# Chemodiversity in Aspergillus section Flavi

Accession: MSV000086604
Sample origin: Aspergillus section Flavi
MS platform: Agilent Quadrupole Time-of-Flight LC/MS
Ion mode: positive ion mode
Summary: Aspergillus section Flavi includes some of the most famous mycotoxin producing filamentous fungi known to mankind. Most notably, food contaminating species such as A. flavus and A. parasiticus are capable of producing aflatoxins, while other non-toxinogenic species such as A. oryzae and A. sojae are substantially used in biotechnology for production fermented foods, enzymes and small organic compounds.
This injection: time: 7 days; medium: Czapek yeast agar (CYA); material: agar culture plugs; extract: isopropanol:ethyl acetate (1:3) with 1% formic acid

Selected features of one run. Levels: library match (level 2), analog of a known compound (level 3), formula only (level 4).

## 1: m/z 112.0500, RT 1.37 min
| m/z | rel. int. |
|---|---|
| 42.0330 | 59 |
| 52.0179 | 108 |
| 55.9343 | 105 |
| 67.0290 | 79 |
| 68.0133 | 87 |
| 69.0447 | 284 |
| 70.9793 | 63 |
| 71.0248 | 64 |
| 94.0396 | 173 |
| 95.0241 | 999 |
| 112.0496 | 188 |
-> Level 2: Cytosine | C4H5N3O | [M+H]+ | Nc1ccnc(=O)[nH]1.
Assigned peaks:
m/z 42.0330 C2H4N+ (loss of C2H2N2O)
m/z 52.0179 C3H2N+ (loss of CH4N2O)
m/z 67.0290 C3H3N2+ (loss of CH3NO)
m/z 68.0133 C3H2NO+ (loss of CH4N2)
m/z 69.0447 C3H5N2+ (loss of HNCO)
m/z 71.0248 C2H3N2O+ (loss of C2H3N)
m/z 94.0396 C4H4N3+ (loss of H2O)
m/z 95.0241 C4H3N2O+ (loss of NH3)
m/z 112.0496 precursor

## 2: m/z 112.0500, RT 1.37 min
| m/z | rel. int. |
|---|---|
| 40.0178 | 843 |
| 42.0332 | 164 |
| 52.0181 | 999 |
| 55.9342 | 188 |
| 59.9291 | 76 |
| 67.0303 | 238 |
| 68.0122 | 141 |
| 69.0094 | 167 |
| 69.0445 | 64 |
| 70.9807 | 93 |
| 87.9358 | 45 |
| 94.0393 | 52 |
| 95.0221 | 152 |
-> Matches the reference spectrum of Cytosine. Formula C4H5N3O, ion [M+H]+, structure Nc1ccnc(=O)[nH]1.
Assigned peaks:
m/z 40.0178 C2H2N+ (loss of C2H4N2O)
m/z 42.0332 C2H4N+ (loss of C2H2N2O)
m/z 52.0181 C3H2N+ (loss of CH4N2O)
m/z 68.0122 C3H2NO+ (loss of CH4N2)
m/z 69.0445 C3H5N2+ (loss of HNCO)
m/z 94.0393 C4H4N3+ (loss of H2O)

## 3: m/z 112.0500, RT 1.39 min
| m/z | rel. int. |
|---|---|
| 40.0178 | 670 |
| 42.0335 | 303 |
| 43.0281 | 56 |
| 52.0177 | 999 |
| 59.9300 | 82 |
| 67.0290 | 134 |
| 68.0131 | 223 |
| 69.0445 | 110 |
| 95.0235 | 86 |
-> [M+H]+ of Cytosine (C4H5N3O); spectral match. Nc1ccnc(=O)[nH]1. (Diazines).
Assigned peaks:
m/z 40.0178 C2H2N+ (loss of C2H4N2O)
m/z 42.0335 C2H4N+ (loss of C2H2N2O)
m/z 52.0177 C3H2N+ (loss of CH4N2O)
m/z 67.0290 C3H3N2+ (loss of CH3NO)
m/z 68.0131 C3H2NO+ (loss of CH4N2)
m/z 69.0445 C3H5N2+ (loss of HNCO)
m/z 95.0235 C4H3N2O+ (loss of NH3)

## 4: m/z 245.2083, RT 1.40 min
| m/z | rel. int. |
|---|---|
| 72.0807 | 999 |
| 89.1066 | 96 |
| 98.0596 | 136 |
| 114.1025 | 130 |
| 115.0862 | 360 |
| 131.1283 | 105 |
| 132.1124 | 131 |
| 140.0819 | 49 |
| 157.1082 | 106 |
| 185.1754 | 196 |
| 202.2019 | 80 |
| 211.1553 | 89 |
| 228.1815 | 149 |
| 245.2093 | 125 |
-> Ion C10H25N6O+, likely [M+H]+ of C10H24N6O; structure open. Likely class: Carboxylic acids and derivatives. Estimated probability 0.99.
Assigned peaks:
m/z 72.0807 C4H10N+
m/z 89.1066 C4H13N2+
m/z 98.0596 C5H8NO+
m/z 114.1025 C5H12N3+
m/z 115.0862 C5H11N2O+
m/z 131.1283 C5H15N4+
m/z 132.1124 C5H14N3O+
m/z 157.1082 C6H13N4O+ (loss of C4H12N2)
m/z 185.1754 C9H21N4+ (loss of CH4N2O)
m/z 202.2019 C9H24N5+ (loss of HNCO)
m/z 228.1815 C10H22N5O+ (loss of NH3)
m/z 245.2093 precursor

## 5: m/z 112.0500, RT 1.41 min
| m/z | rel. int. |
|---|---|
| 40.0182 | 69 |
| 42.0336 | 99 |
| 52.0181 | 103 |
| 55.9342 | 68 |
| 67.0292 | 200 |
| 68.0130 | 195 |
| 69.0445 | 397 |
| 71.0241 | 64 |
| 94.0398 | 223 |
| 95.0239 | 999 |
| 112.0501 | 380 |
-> [M+H]+, C4H5N3O, Nc1ccnc(=O)[nH]1, Cytosine [level 2]. Belongs to Organoheterocyclic compounds / Diazines.
Assigned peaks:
m/z 40.0182 C2H2N+ (loss of C2H4N2O)
m/z 42.0336 C2H4N+ (loss of C2H2N2O)
m/z 52.0181 C3H2N+ (loss of CH4N2O)
m/z 67.0292 C3H3N2+ (loss of CH3NO)
m/z 68.0130 C3H2NO+ (loss of CH4N2)
m/z 69.0445 C3H5N2+ (loss of HNCO)
m/z 71.0241 C2H3N2O+ (loss of C2H3N)
m/z 94.0398 C4H4N3+ (loss of H2O)
m/z 95.0239 C4H3N2O+ (loss of NH3)
m/z 112.0501 precursor

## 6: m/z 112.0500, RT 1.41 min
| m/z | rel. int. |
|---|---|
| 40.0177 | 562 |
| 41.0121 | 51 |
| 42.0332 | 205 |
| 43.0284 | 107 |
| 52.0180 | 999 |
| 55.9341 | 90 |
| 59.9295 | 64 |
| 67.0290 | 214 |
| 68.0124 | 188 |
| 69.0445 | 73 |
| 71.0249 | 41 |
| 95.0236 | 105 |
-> [M+H]+, C4H5N3O, Nc1ccnc(=O)[nH]1, Cytosine [level 2]. Compound class: Diazines.
Assigned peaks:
m/z 40.0177 C2H2N+ (loss of C2H4N2O)
m/z 42.0332 C2H4N+ (loss of C2H2N2O)
m/z 52.0180 C3H2N+ (loss of CH4N2O)
m/z 67.0290 C3H3N2+ (loss of CH3NO)
m/z 68.0124 C3H2NO+ (loss of CH4N2)
m/z 69.0445 C3H5N2+ (loss of HNCO)
m/z 95.0236 C4H3N2O+ (loss of NH3)

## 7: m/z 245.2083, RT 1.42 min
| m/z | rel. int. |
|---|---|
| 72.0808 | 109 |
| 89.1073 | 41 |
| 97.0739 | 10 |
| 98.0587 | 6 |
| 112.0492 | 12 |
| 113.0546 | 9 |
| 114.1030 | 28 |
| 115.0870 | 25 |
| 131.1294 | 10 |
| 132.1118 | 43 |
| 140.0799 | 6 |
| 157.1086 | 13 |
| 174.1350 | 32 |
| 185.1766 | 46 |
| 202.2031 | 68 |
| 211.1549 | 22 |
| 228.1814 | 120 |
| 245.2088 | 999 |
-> Ion C10H25N6O+, likely [M+H]+ of C10H24N6O; structure open. Likely class: Carboximidic acids and derivatives. Estimated probability 0.99.
Assigned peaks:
m/z 72.0808 C4H10N+
m/z 89.1073 C4H13N2+
m/z 114.1030 C5H12N3+
m/z 115.0870 C5H11N2O+
m/z 131.1294 C5H15N4+
m/z 157.1086 C6H13N4O+ (loss of C4H12N2)
m/z 174.1350 C6H16N5O+ (loss of C4H9N)
m/z 185.1766 C9H21N4+ (loss of CH4N2O)
m/z 202.2031 C9H24N5+ (loss of HNCO)
m/z 228.1814 C10H22N5O+ (loss of NH3)
m/z 245.2088 precursor
Structure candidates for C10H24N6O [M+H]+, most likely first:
N=C(NCCCCN)NCCCCNC(N)=O (in silico): 13%
none of these: 87%

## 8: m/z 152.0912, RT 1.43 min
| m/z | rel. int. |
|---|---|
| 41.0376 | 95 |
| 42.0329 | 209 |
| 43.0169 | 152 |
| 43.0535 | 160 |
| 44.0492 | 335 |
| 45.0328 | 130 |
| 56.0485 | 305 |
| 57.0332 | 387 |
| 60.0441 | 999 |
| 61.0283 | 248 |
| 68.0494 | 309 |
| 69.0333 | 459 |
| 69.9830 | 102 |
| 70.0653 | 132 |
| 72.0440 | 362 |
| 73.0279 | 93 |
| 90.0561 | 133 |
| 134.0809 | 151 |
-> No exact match. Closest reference: Glucosamine, NC1C(O)OC(CO)C(O)C1O ([M+H]+ 180.0866), shifted by -27.9949 (-CO). Formula C5H13NO4, [M+H]+. The scaffold is a hypothesis.
Assigned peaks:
m/z 41.0376 C3H5+
m/z 42.0329 C2H4N+
m/z 44.0492 C2H6N+
m/z 45.0328 C2H5O+
m/z 56.0485 C3H6N+ (loss of C2H8O4)
m/z 57.0332 C3H5O+ (loss of C2H9NO3)
m/z 60.0441 C2H6NO+ (loss of C3H8O3)
m/z 61.0283 C2H5O2+ (loss of C3H9NO2)
m/z 68.0494 C4H6N+ (loss of CH8O4)
m/z 69.0333 C4H5O+ (loss of CH9NO3)
m/z 70.0653 C4H8N+ (loss of CH6O4)
m/z 72.0440 C3H6NO+ (loss of C2H8O3)
m/z 73.0279 C3H5O2+ (loss of C2H9NO2)
m/z 134.0809 C5H12NO3+ (loss of H2O)
